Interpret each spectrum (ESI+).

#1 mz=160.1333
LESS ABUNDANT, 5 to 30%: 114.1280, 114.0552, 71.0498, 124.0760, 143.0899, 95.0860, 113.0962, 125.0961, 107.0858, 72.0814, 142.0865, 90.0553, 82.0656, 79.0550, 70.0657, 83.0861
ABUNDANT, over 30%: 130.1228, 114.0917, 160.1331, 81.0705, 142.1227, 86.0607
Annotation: Ion formula C8H18NO2+; adduct and structure open. Elutes at 294 s.
Fragment ions: m/z 70.0657 C4H8N+ (C4H10O2 lost) | m/z 71.0498 C4H7O+ (C4H11NO lost) | m/z 72.0814 C4H10N+ (C4H8O2 lost) | m/z 79.0550 C6H7+ (C2H11NO2 lost) | m/z 81.0705 C6H9+ (C2H9NO2 lost) | m/z 82.0656 C5H8N+ (C3H10O2 lost) | m/z 83.0861 C6H11+ (C2H7NO2 lost) | m/z 86.0607 C4H8NO+ (C4H10O lost) | m/z 90.0553 C3H8NO2+ (C5H10 lost) | m/z 95.0860 C7H11+ (CH7NO2 lost) | m/z 107.0858 C8H11+ (2 H2O + NH3 lost) | m/z 113.0962 C7H13O+ (CH5NO lost) | m/z 114.0917 C6H12NO+ (C2H6O lost) | m/z 114.1280 C7H16N+ (CH2O2 lost) | m/z 125.0961 C8H13O+ (H2O + NH3 lost) | m/z 130.1228 C7H16NO+ (CH2O lost) | m/z 142.1227 C8H16NO+ (H2O lost) | m/z 160.1331 precursor

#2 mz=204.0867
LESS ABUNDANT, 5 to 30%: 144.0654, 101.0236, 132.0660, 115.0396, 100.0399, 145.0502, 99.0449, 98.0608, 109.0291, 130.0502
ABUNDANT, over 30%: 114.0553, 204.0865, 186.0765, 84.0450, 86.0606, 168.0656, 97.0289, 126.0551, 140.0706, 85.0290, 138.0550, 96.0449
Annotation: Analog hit: Glucosamine | NC1C(O)OC(CO)C(O)C1O | [M+H-H2O]+ | delta +42.0106 | +C2H2O. 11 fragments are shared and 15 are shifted. Ion formula C8H14NO5+. Treat the relationship as a lead only. Elutes at 280 s.
Fragment ions: m/z 84.0450 C4H6NO+ (C4H8O4 lost) | m/z 85.0290 C4H5O2+ (C4H9NO3 lost) | m/z 86.0606 C4H8NO+ (C4H6O4 lost) | m/z 96.0449 C5H6NO+ (C3H8O4 lost) | m/z 97.0289 C5H5O2+ (C3H9NO3 lost) | m/z 98.0608 C5H8NO+ (C3H6O4 lost) | m/z 99.0449 C5H7O2+ (C3H7NO3 lost) | m/z 100.0399 C4H6NO2+ (C4H8O3 lost) | m/z 101.0236 C4H5O3+ (C4H9NO2 lost) | m/z 109.0291 C6H5O2+ (C2H9NO3 lost) | m/z 114.0553 C5H8NO2+ (C3H6O3 lost) | m/z 115.0396 C5H7O3+ (C3H7NO2 lost) | m/z 126.0551 C6H8NO2+ (C2H6O3 lost) | m/z 130.0502 C5H8NO3+ (C3H6O2 lost) | m/z 132.0660 C5H10NO3+ (C3H4O2 lost) | m/z 138.0550 C7H8NO2+ (CH6O3 lost) | m/z 140.0706 C7H10NO2+ (CH2O2 + H2O lost) | m/z 144.0654 C6H10NO3+ (C2H4O2 lost) | m/z 145.0502 C6H9O4+ (C2H5NO lost) | m/z 168.0656 C8H10NO3+ (2 H2O lost) | m/z 186.0765 C8H12NO4+ (H2O lost) | m/z 204.0865 precursor

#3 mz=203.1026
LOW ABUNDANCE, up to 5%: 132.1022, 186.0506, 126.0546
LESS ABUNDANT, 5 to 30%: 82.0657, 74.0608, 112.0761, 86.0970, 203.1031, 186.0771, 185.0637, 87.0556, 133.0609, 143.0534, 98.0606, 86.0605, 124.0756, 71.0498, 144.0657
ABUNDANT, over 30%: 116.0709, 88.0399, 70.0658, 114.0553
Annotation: Ion formula C8H15N2O4+; adduct and structure open. Elutes at 286 s.
Fragment ions: m/z 70.0658 C4H8N+ (C4H7NO4 lost) | m/z 71.0498 C4H7O+ (C4H8N2O3 lost) | m/z 74.0608 C3H8NO+ (C5H7NO3 lost) | m/z 82.0657 C5H8N+ (C3H7NO4 lost) | m/z 86.0605 C4H8NO+ (C4H7NO3 lost) | m/z 86.0970 C5H12N+ (C3H3NO4 lost) | m/z 87.0556 C3H7N2O+ (C5H8O3 lost) | m/z 88.0399 C3H6NO2+ (C5H9NO2 lost) | m/z 98.0606 C5H8NO+ (C3H7NO3 lost) | m/z 112.0761 C6H10NO+ (C2H5NO3 lost) | m/z 114.0553 C5H8NO2+ (C3H7NO2 lost) | m/z 116.0709 C5H10NO2+ (C3H5NO2 lost) | m/z 124.0756 C7H10NO+ (CH5NO3 lost) | m/z 126.0546 C6H8NO2+ (C2H7NO2 lost) | m/z 132.1022 C6H14NO2+ (C2HNO2 lost) | m/z 133.0609 C4H9N2O3+ (C4H6O lost) | m/z 144.0657 C6H10NO3+ (C2H5NO lost) | m/z 186.0771 C8H12NO4+ (NH3 lost) | m/z 203.1031 precursor

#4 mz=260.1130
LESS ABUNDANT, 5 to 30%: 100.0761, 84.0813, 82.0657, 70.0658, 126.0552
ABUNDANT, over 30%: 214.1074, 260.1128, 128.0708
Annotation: Ion C11H18NO6+, likely [M+H]+ of C11H17NO6; structure open. Likely class: Carboxylic acids and derivatives. Elutes at 292 s.
Fragment ions: m/z 70.0658 C4H8N+ (C7H10O6 lost) | m/z 82.0657 C5H8N+ (C6H10O6 lost) | m/z 84.0813 C5H10N+ (C6H8O6 lost) | m/z 100.0761 C5H10NO+ (C6H8O5 lost) | m/z 126.0552 C6H8NO2+ (C5H10O4 lost) | m/z 128.0708 C6H10NO2+ (C5H8O4 lost) | m/z 214.1074 C10H16NO4+ (CH2O2 lost) | m/z 260.1128 precursor

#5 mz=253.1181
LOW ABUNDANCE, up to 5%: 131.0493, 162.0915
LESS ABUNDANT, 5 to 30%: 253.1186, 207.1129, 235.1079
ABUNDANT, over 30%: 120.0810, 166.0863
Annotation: Formula C12H16N2O4, ion [M+H]+. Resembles Ser-phe (NC(CO)C(=O)NC(Cc1ccccc1)C(=O)O) but not peak for peak; possibly an isomer. (Organic acids and derivatives / Carboxylic acids and derivatives). Elutes at 307 s.
Fragment ions: m/z 120.0810 C8H10N+ (C4H7NO4 lost) | m/z 131.0493 C9H7O+ (C3H10N2O3 lost) | m/z 162.0915 C10H12NO+ (C2H5NO3 lost) | m/z 166.0863 C9H12NO2+ (C3H5NO2 lost) | m/z 207.1129 C11H15N2O2+ (CH2O2 lost) | m/z 235.1079 C12H15N2O3+ (H2O lost) | m/z 253.1186 precursor

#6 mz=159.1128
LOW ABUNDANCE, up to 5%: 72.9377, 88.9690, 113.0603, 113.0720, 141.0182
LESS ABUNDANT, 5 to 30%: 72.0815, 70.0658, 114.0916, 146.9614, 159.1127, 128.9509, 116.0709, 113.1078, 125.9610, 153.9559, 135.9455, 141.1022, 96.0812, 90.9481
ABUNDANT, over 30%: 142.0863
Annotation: Ion C7H15N2O2+, likely [M+H]+ of C7H14N2O2; structure open. Likely class: Carboxylic acids and derivatives. Elutes at 287 s.
Ranked candidates for C7H14N2O2 [M+H]+: 0.22 1-(2-aminoethyl)pyrrolidine-2-carboxylic acid, NCCN1CCCC1C(=O)O | 0.78 other
Fragment ions: m/z 70.0658 C4H8N+ (C3H7NO2 lost) | m/z 72.0815 C4H10N+ (C3H5NO2 lost) | m/z 96.0812 C6H10N+ (CH5NO2 lost) | m/z 113.1078 C6H13N2+ (CH2O2 lost) | m/z 114.0916 C6H12NO+ (CH3NO lost) | m/z 116.0709 C5H10NO2+ (C2H5N lost) | m/z 141.1022 C7H13N2O+ (H2O lost) | m/z 142.0863 C7H12NO2+ (NH3 lost) | m/z 159.1127 precursor

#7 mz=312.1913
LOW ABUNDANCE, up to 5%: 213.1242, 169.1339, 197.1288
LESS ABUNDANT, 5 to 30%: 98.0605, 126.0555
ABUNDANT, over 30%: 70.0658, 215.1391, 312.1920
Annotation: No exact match. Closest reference: prolylprolyllysine, NCCCCC(NC(=O)C1CCCN1C(=O)C1CCCN1)C(=O)O ([M+H]+ 341.2183), shifted by -29.0265 (-CH3N). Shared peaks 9, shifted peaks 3. That gives C15H25N3O4 ([M+H]+). Treat the relationship as a lead only. Elutes at 301 s.
Fragment ions: m/z 70.0658 C4H8N+ | m/z 98.0605 C5H8NO+ | m/z 126.0555 C6H8NO2+ (C9H18N2O2 lost) | m/z 197.1288 C10H17N2O2+ (C5H9NO2 lost) | m/z 213.1242 C10H17N2O3+ (C5H9NO lost) | m/z 215.1391 C10H19N2O3+ (C5H7NO lost) | m/z 312.1920 precursor

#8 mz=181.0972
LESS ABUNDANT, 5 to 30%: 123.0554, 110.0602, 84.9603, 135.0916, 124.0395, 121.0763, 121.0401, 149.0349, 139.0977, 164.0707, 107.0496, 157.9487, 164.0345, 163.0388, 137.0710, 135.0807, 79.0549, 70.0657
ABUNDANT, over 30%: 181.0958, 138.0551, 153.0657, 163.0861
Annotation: Ion formula C9H13N2O2+; adduct and structure open. Elutes at 307 s.
Fragment ions: m/z 70.0657 C4H8N+ (C5H5NO2 lost) | m/z 79.0549 C6H7+ (C3H6N2O2 lost) | m/z 107.0496 C7H7O+ (C2H6N2O lost) | m/z 110.0602 C6H8NO+ (C3H5NO lost) | m/z 121.0401 C6H5N2O+ (C3H8O lost) | m/z 121.0763 C7H9N2+ (C2H4O2 lost) | m/z 123.0554 C6H7N2O+ (C3H6O lost) | m/z 124.0395 C6H6NO2+ (C3H7N lost) | m/z 135.0916 C8H11N2+ (CH2O2 lost) | m/z 137.0710 C7H9N2O+ (C2H4O lost) | m/z 138.0551 C7H8NO2+ (C2H5N lost) | m/z 153.0657 C7H9N2O2+ (C2H4 lost) | m/z 163.0861 C9H11N2O+ (H2O lost) | m/z 164.0707 C9H10NO2+ (NH3 lost) | m/z 181.0958 precursor

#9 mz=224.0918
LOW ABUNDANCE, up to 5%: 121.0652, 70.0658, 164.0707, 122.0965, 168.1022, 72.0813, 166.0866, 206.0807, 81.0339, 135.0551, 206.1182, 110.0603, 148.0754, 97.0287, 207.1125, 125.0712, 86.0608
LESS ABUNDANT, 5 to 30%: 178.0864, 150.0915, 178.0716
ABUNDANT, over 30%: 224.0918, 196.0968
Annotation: Ion formula C11H14NO4+; adduct and structure open. Elutes at 303 s.
Fragment ions: m/z 70.0658 C4H8N+ (C7H6O4 lost) | m/z 72.0813 C4H10N+ (C7H4O4 lost) | m/z 81.0339 C5H5O+ (C6H9NO3 lost) | m/z 121.0652 C8H9O+ (C3H5NO3 lost) | m/z 122.0965 C8H12N+ (C3H2O4 lost) | m/z 150.0915 C9H12NO+ (C2H2O3 lost) | m/z 164.0707 C9H10NO2+ (C2H4O2 lost) | m/z 166.0866 C9H12NO2+ (C2H2O2 lost) | m/z 168.1022 C9H14NO2+ (C2O2 lost) | m/z 178.0864 C10H12NO2+ (CH2O2 lost) | m/z 196.0968 C10H14NO3+ (CO lost) | m/z 206.0807 C11H12NO3+ (H2O lost) | m/z 224.0918 precursor

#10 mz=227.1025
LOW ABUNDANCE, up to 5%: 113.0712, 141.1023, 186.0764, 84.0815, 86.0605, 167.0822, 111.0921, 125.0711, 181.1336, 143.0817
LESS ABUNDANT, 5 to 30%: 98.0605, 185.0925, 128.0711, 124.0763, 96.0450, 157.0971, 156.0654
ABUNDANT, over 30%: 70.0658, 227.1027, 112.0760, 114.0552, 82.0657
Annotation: Ion formula C10H15N2O4+; adduct and structure open. Likely class: Carboxylic acids and derivatives. Elutes at 306 s.
Fragment ions: m/z 70.0658 C4H8N+ (C6H7NO4 lost) | m/z 82.0657 C5H8N+ (C5H7NO4 lost) | m/z 84.0815 C5H10N+ (C5H5NO4 lost) | m/z 96.0450 C5H6NO+ (C5H9NO3 lost) | m/z 98.0605 C5H8NO+ (C5H7NO3 lost) | m/z 112.0760 C6H10NO+ (C4H5NO3 lost) | m/z 113.0712 C5H9N2O+ (C5H6O3 lost) | m/z 114.0552 C5H8NO2+ (C5H7NO2 lost) | m/z 124.0763 C7H10NO+ (C3H5NO3 lost) | m/z 128.0711 C6H10NO2+ (C4H5NO2 lost) | m/z 141.1023 C7H13N2O+ (C3H2O3 lost) | m/z 156.0654 C7H10NO3+ (C3H5NO lost) | m/z 157.0971 C7H13N2O2+ (C3H2O2 lost) | m/z 185.0925 C8H13N2O3+ (C2H2O lost) | m/z 186.0764 C8H12NO4+ (C2H3N lost) | m/z 227.1027 precursor

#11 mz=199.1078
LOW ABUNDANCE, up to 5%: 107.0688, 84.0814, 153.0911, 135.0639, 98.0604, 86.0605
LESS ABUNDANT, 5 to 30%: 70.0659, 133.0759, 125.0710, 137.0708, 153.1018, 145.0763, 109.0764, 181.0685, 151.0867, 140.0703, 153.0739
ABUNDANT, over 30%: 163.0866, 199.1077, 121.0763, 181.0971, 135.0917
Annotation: Ion C9H15N2O3+, likely [M+H]+ of C9H14N2O3; structure open. Likely class: Diazines. Elutes at 292 s.
Ranked candidates for C9H14N2O3 [M+H]+: 0.26 2-Methyl-3-(2',3',4'-trihydroxybutyl)pyrazine, Cc1nccnc1CC(O)C(O)CO | 0.22 4-(6-methylpyrazin-2-yl)butane-1,2,3-triol, Cc1cncc(CC(O)C(O)CO)n1 | 0.52 other
Fragment ions: m/z 70.0659 C4H8N+ (C5H7NO3 lost) | m/z 109.0764 C6H9N2+ (C3H6O3 lost) | m/z 121.0763 C7H9N2+ (C2H6O3 lost) | m/z 125.0710 C6H9N2O+ (C3H6O2 lost) | m/z 133.0759 C8H9N2+ (CH6O3 lost) | m/z 135.0917 C8H11N2+ (CH2O2 + H2O lost) | m/z 137.0708 C7H9N2O+ (C2H6O2 lost) | m/z 140.0703 C7H10NO2+ (C2H5NO lost) | m/z 145.0763 C9H9N2+ (3 H2O lost) | m/z 151.0867 C8H11N2O+ (CH4O2 lost) | m/z 153.1018 C8H13N2O+ (CH2O2 lost) | m/z 163.0866 C9H11N2O+ (2 H2O lost) | m/z 181.0971 C9H13N2O2+ (H2O lost) | m/z 199.1077 precursor

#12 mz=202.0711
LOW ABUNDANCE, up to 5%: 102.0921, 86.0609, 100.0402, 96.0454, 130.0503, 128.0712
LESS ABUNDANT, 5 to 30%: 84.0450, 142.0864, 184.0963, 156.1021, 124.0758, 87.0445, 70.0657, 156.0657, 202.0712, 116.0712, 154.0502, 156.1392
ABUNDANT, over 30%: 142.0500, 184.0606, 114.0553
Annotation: Ion C8H12NO5+, likely [M+H]+ of C8H11NO5; structure open. Elutes at 295 s.
Fragment ions: m/z 70.0657 C4H8N+ (C4H4O5 lost) | m/z 84.0450 C4H6NO+ (C4H6O4 lost) | m/z 86.0609 C4H8NO+ (C4H4O4 lost) | m/z 87.0445 C4H7O2+ (C4H5NO3 lost) | m/z 96.0454 C5H6NO+ (C3H6O4 lost) | m/z 100.0402 C4H6NO2+ (C4H6O3 lost) | m/z 102.0921 C5H12NO+ (C3O4 lost) | m/z 114.0553 C5H8NO2+ (C3H4O3 lost) | m/z 116.0712 C5H10NO2+ (C3H2O3 lost) | m/z 124.0758 C7H10NO+ (CH2O4 lost) | m/z 142.0500 C6H8NO3+ (C2H4O2 lost) | m/z 154.0502 C7H8NO3+ (CH4O2 lost) | m/z 156.0657 C7H10NO3+ (CH2O2 lost) | m/z 184.0606 C8H10NO4+ (H2O lost) | m/z 202.0712 precursor

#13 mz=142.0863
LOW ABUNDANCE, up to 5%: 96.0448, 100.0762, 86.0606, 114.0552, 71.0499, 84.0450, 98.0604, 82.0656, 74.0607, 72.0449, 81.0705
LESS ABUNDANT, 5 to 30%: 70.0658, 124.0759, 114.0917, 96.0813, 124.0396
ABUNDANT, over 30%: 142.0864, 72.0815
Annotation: Ion formula C7H12NO2+; adduct and structure open. Elutes at 288 s.
Fragment ions: m/z 70.0658 C4H8N+ (C3H4O2 lost) | m/z 71.0499 C4H7O+ (C3H5NO lost) | m/z 72.0815 C4H10N+ (C3H2O2 lost) | m/z 84.0450 C4H6NO+ (C3H6O lost) | m/z 86.0606 C4H8NO+ (C3H4O lost) | m/z 96.0448 C5H6NO+ (C2H6O lost) | m/z 96.0813 C6H10N+ (CH2O2 lost) | m/z 100.0762 C5H10NO+ (C2H2O lost) | m/z 114.0552 C5H8NO2+ (C2H4 lost) | m/z 114.0917 C6H12NO+ (CO lost) | m/z 124.0759 C7H10NO+ (H2O lost) | m/z 142.0864 precursor

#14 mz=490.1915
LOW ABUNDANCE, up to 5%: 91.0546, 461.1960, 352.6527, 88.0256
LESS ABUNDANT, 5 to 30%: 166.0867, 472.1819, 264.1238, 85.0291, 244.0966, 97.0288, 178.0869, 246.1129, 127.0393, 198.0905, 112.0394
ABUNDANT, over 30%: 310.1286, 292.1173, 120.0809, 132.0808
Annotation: Ion formula C21H32NO12+; adduct and structure open. Elutes at 297 s.
Fragment ions: m/z 85.0291 C4H5O2+ | m/z 91.0546 C7H7+ | m/z 97.0288 C5H5O2+ | m/z 112.0394 C5H6NO2+ | m/z 120.0809 C8H10N+ | m/z 127.0393 C6H7O3+ | m/z 132.0808 C9H10N+ | m/z 166.0867 C9H12NO2+ | m/z 178.0869 C10H12NO2+ | m/z 244.0966 C14H14NO3+ | m/z 246.1129 C14H16NO3+ | m/z 264.1238 C14H18NO4+ | m/z 292.1173 C15H18NO5+ (C6H14O7 lost) | m/z 310.1286 C15H20NO6+ (C6H12O6 lost) | m/z 472.1819 C21H30NO11+ (H2O lost)

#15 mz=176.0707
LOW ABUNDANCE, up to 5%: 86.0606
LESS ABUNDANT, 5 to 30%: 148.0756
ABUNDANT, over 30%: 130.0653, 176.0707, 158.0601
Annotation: Ion C10H10NO2+, likely [M+H]+ of C10H9NO2; structure open. Elutes at 290 s.
Fragment ions: m/z 130.0653 C9H8N+ (CH2O2 lost) | m/z 148.0756 C9H10NO+ (CO lost) | m/z 158.0601 C10H8NO+ (H2O lost) | m/z 176.0707 precursor

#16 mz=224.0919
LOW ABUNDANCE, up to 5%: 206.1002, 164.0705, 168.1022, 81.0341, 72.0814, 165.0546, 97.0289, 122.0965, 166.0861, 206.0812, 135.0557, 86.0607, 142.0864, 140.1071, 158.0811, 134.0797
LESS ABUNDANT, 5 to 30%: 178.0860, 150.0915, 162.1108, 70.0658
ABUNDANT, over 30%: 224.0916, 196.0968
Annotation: Ion formula C11H14NO4+; adduct and structure open. Elutes at 279 s.
Fragment ions: m/z 70.0658 C4H8N+ (C7H6O4 lost) | m/z 72.0814 C4H10N+ (C7H4O4 lost) | m/z 81.0341 C5H5O+ (C6H9NO3 lost) | m/z 86.0607 C4H8NO+ (C7H6O3 lost) | m/z 97.0289 C5H5O2+ (C6H9NO2 lost) | m/z 122.0965 C8H12N+ (C3H2O4 lost) | m/z 140.1071 C8H14NO+ (C3O3 lost) | m/z 142.0864 C7H12NO2+ (C4H2O2 lost) | m/z 150.0915 C9H12NO+ (C2H2O3 lost) | m/z 158.0811 C7H12NO3+ (C4H2O lost) | m/z 164.0705 C9H10NO2+ (C2H4O2 lost) | m/z 165.0546 C9H9O3+ (C2H5NO lost) | m/z 166.0861 C9H12NO2+ (C2H2O2 lost) | m/z 168.1022 C9H14NO2+ (C2O2 lost) | m/z 178.0860 C10H12NO2+ (CH2O2 lost) | m/z 196.0968 C10H14NO3+ (CO lost) | m/z 206.0812 C11H12NO3+ (H2O lost) | m/z 224.0916 precursor

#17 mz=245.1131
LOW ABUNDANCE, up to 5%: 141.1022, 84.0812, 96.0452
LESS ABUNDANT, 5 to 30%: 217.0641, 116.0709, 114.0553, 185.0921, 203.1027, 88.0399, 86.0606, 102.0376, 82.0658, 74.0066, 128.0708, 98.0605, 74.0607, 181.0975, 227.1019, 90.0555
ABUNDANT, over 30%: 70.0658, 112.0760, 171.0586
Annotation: Ion C10H17N2O5+, likely [M+H]+ of C10H16N2O5; structure open. Likely class: Carboxylic acids and derivatives. Elutes at 279 s.
Ranked candidates for C10H16N2O5 [M+H]+: 0.09 CC(=O)N1CCCC1C(=O)NC(CO)C(=O)O (in silico) | 0.03 Prolylglutamic acid, O=C(O)CCC(NC(=O)C1CCCN1)C(=O)O | 0.88 other
Fragment ions: m/z 70.0658 C4H8N+ (C6H9NO5 lost) | m/z 74.0607 C3H8NO+ (C7H9NO4 lost) | m/z 82.0658 C5H8N+ (C5H9NO5 lost) | m/z 84.0812 C5H10N+ (C5H7NO5 lost) | m/z 86.0606 C4H8NO+ (C6H9NO4 lost) | m/z 88.0399 C3H6NO2+ (C7H11NO3 lost) | m/z 90.0555 C3H8NO2+ (C7H9NO3 lost) | m/z 98.0605 C5H8NO+ (C5H9NO4 lost) | m/z 112.0760 C6H10NO+ (C4H7NO4 lost) | m/z 114.0553 C5H8NO2+ (C5H9NO3 lost) | m/z 116.0709 C5H10NO2+ (C5H7NO3 lost) | m/z 128.0708 C6H10NO2+ (C4H7NO3 lost) | m/z 141.1022 C7H13N2O+ (C3H4O4 lost) | m/z 181.0975 C9H13N2O2+ (CH2O2 + H2O lost) | m/z 185.0921 C8H13N2O3+ (C2H4O2 lost) | m/z 203.1027 C8H15N2O4+ (C2H2O lost)

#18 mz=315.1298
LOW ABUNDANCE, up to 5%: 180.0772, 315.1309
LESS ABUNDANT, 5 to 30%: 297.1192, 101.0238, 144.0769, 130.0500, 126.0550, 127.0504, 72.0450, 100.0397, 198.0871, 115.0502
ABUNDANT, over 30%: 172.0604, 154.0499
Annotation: Ion C12H19N4O6+, likely [M+H]+ of C12H18N4O6; structure open. Elutes at 305 s.
Fragment ions: m/z 72.0450 C3H6NO+ | m/z 100.0397 C4H6NO2+ | m/z 101.0238 C4H5O3+ | m/z 115.0502 C4H7N2O2+ | m/z 126.0550 C6H8NO2+ (C6H11N3O4 lost) | m/z 127.0504 C5H7N2O2+ (C7H12N2O4 lost) | m/z 130.0500 C5H8NO3+ (C7H11N3O3 lost) | m/z 144.0769 C5H10N3O2+ (C7H9NO4 lost) | m/z 154.0499 C7H8NO3+ (C5H11N3O3 lost) | m/z 172.0604 C7H10NO4+ (C5H9N3O2 lost) | m/z 198.0871 C8H12N3O3+ (C4H7NO3 lost) | m/z 297.1192 C12H17N4O5+ (H2O lost) | m/z 315.1309 precursor

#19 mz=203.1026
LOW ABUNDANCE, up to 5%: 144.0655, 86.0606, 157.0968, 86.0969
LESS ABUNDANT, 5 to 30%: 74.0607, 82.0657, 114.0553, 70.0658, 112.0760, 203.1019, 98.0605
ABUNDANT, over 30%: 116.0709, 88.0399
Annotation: Ion formula C8H15N2O4+; adduct and structure open. Elutes at 311 s.
Fragment ions: m/z 70.0658 C4H8N+ (C4H7NO4 lost) | m/z 74.0607 C3H8NO+ (C5H7NO3 lost) | m/z 82.0657 C5H8N+ (C3H7NO4 lost) | m/z 86.0606 C4H8NO+ (C4H7NO3 lost) | m/z 88.0399 C3H6NO2+ (C5H9NO2 lost) | m/z 98.0605 C5H8NO+ (C3H7NO3 lost) | m/z 112.0760 C6H10NO+ (C2H5NO3 lost) | m/z 114.0553 C5H8NO2+ (C3H7NO2 lost) | m/z 116.0709 C5H10NO2+ (C3H5NO2 lost) | m/z 144.0655 C6H10NO3+ (C2H5NO lost) | m/z 203.1019 precursor

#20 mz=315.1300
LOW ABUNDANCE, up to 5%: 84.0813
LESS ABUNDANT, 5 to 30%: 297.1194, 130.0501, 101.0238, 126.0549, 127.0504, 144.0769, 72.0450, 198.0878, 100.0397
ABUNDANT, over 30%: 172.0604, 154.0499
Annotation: Ion C12H19N4O6+, likely [M+H]+ of C12H18N4O6; structure open. Elutes at 281 s.
Fragment ions: m/z 72.0450 C3H6NO+ | m/z 84.0813 C5H10N+ | m/z 100.0397 C4H6NO2+ | m/z 101.0238 C4H5O3+ | m/z 126.0549 C6H8NO2+ (C6H11N3O4 lost) | m/z 127.0504 C5H7N2O2+ (C7H12N2O4 lost) | m/z 130.0501 C5H8NO3+ (C7H11N3O3 lost) | m/z 144.0769 C5H10N3O2+ (C7H9NO4 lost) | m/z 154.0499 C7H8NO3+ (C5H11N3O3 lost) | m/z 172.0604 C7H10NO4+ (C5H9N3O2 lost) | m/z 198.0878 C8H12N3O3+ (C4H7NO3 lost) | m/z 297.1194 C12H17N4O5+ (H2O lost)

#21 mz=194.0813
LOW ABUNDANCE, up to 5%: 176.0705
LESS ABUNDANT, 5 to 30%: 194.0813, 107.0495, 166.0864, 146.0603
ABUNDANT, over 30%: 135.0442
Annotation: Ion formula C10H12NO3+; adduct and structure open. Elutes at 281 s.
Ranked candidates for C10H11NO3 [M+H]+: 0.06 N-acetyl-alpha-phenylglycine, CC(=O)NC(C(=O)O)c1ccccc1 | 0.05 N-[(E)-2-(2,5-dihydroxyphenyl)ethenyl]-N-methylformamide, CN(C=O)C=Cc1cc(O)ccc1O | 0.89 other
Fragment ions: m/z 107.0495 C7H7O+ (C3H5NO2 lost) | m/z 135.0442 C8H7O2+ (C2H5NO lost) | m/z 146.0603 C9H8NO+ (CH4O2 lost) | m/z 166.0864 C9H12NO2+ (CO lost) | m/z 194.0813 precursor

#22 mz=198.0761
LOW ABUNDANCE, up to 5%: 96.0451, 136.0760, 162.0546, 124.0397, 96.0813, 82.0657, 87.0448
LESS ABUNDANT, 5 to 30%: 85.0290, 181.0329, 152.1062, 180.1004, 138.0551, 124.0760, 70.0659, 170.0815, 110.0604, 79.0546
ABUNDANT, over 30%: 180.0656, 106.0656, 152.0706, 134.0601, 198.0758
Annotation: Ion C9H12NO4+, likely [M+H]+ of C9H11NO4; structure open. Elutes at 283 s.
Ranked candidates for C9H11NO4 [M+H]+: 0.26 2-pyrrol-1-ylpentanedioic acid, O=C(O)CCC(C(=O)O)n1cccc1 | 0.74 other
Fragment ions: m/z 70.0659 C4H8N+ (C5H4O4 lost) | m/z 79.0546 C6H7+ (C3H5NO4 lost) | m/z 85.0290 C4H5O2+ (C5H7NO2 lost) | m/z 96.0451 C5H6NO+ (C4H6O3 lost) | m/z 106.0656 C7H8N+ (C2H4O4 lost) | m/z 110.0604 C6H8NO+ (C3H4O3 lost) | m/z 124.0760 C7H10NO+ (C2H2O3 lost) | m/z 134.0601 C8H8NO+ (CH2O2 + H2O lost) | m/z 136.0760 C8H10NO+ (CH2O3 lost) | m/z 138.0551 C7H8NO2+ (C2H4O2 lost) | m/z 152.0706 C8H10NO2+ (CH2O2 lost) | m/z 162.0546 C9H8NO2+ (2 H2O lost) | m/z 170.0815 C8H12NO3+ (CO lost) | m/z 180.0656 C9H10NO3+ (H2O lost) | m/z 198.0758 precursor

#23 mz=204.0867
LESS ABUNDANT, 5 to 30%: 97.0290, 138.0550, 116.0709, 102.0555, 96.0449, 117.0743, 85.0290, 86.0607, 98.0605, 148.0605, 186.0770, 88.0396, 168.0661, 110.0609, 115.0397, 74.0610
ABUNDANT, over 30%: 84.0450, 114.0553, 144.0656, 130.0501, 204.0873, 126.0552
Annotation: Ion C8H14NO5+, likely [M+H]+ of C8H13NO5; structure open. Elutes at 304 s.
Fragment ions: m/z 74.0610 C3H8NO+ (C5H6O4 lost) | m/z 84.0450 C4H6NO+ (C4H8O4 lost) | m/z 85.0290 C4H5O2+ (C4H9NO3 lost) | m/z 86.0607 C4H8NO+ (C4H6O4 lost) | m/z 88.0396 C3H6NO2+ (C5H8O3 lost) | m/z 96.0449 C5H6NO+ (C3H8O4 lost) | m/z 97.0290 C5H5O2+ (C3H9NO3 lost) | m/z 98.0605 C5H8NO+ (C3H6O4 lost) | m/z 102.0555 C4H8NO2+ (C4H6O3 lost) | m/z 110.0609 C6H8NO+ (C2H6O4 lost) | m/z 114.0553 C5H8NO2+ (C3H6O3 lost) | m/z 115.0397 C5H7O3+ (C3H7NO2 lost) | m/z 116.0709 C5H10NO2+ (C3H4O3 lost) | m/z 126.0552 C6H8NO2+ (C2H6O3 lost) | m/z 130.0501 C5H8NO3+ (C3H6O2 lost) | m/z 138.0550 C7H8NO2+ (CH6O3 lost) | m/z 144.0656 C6H10NO3+ (C2H4O2 lost) | m/z 148.0605 C5H10NO4+ (C3H4O lost) | m/z 168.0661 C8H10NO3+ (2 H2O lost) | m/z 186.0770 C8H12NO4+ (H2O lost) | m/z 204.0873 precursor

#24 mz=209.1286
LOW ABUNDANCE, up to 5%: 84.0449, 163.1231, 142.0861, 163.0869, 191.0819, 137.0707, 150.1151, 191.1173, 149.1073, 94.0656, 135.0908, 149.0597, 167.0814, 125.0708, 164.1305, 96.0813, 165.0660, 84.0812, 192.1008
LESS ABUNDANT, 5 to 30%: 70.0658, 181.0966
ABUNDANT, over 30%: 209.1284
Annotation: Ion formula C11H17N2O2+; adduct and structure open. Elutes at 291 s.
Fragment ions: m/z 70.0658 C4H8N+ (C7H9NO2 lost) | m/z 84.0449 C4H6NO+ (C7H11NO lost) | m/z 84.0812 C5H10N+ (C6H7NO2 lost) | m/z 94.0656 C6H8N+ (C5H9NO2 lost) | m/z 96.0813 C6H10N+ (C5H7NO2 lost) | m/z 125.0708 C6H9N2O+ (C5H8O lost) | m/z 137.0707 C7H9N2O+ (C4H8O lost) | m/z 142.0861 C7H12NO2+ (C4H5N lost) | m/z 149.0597 C9H9O2+ (C2H8N2 lost) | m/z 149.1073 C9H13N2+ (C2H4O2 lost) | m/z 150.1151 C9H14N2+• | m/z 163.0869 C9H11N2O+ (C2H6O lost) | m/z 163.1231 C10H15N2+ (CH2O2 lost) | m/z 165.0660 C8H9N2O2+ (C3H8 lost) | m/z 167.0814 C8H11N2O2+ (C3H6 lost) | m/z 181.0966 C9H13N2O2+ (C2H4 lost) | m/z 191.1173 C11H15N2O+ (H2O lost) | m/z 209.1284 precursor

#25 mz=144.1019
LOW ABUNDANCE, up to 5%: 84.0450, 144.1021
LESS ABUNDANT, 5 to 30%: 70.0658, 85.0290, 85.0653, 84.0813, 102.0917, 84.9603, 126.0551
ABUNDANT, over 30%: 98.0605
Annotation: Ion formula C7H14NO2+; adduct and structure open. Elutes at 301 s.
Fragment ions: m/z 70.0658 C4H8N+ (C3H6O2 lost) | m/z 84.0450 C4H6NO+ (C3H8O lost) | m/z 84.0813 C5H10N+ (C2H4O2 lost) | m/z 85.0290 C4H5O2+ (C3H9N lost) | m/z 85.0653 C5H9O+ (C2H5NO lost) | m/z 98.0605 C5H8NO+ (C2H6O lost) | m/z 102.0917 C5H12NO+ (C2H2O lost) | m/z 144.1021 precursor

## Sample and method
Study design: Streptomyces clavuligerus wild type and strains overexpressing frr, rpsL or rpsL variants (K88E, L90K, R94G) were grown on solid media and extracted with methanol or ethyl acetate. Untargeted LC-MS/MS and molecular networking were used to find specialized metabolites, including ones from silent gene clusters.
Sample: run type: blank
Title: Streptomyces clavuligerus Lab
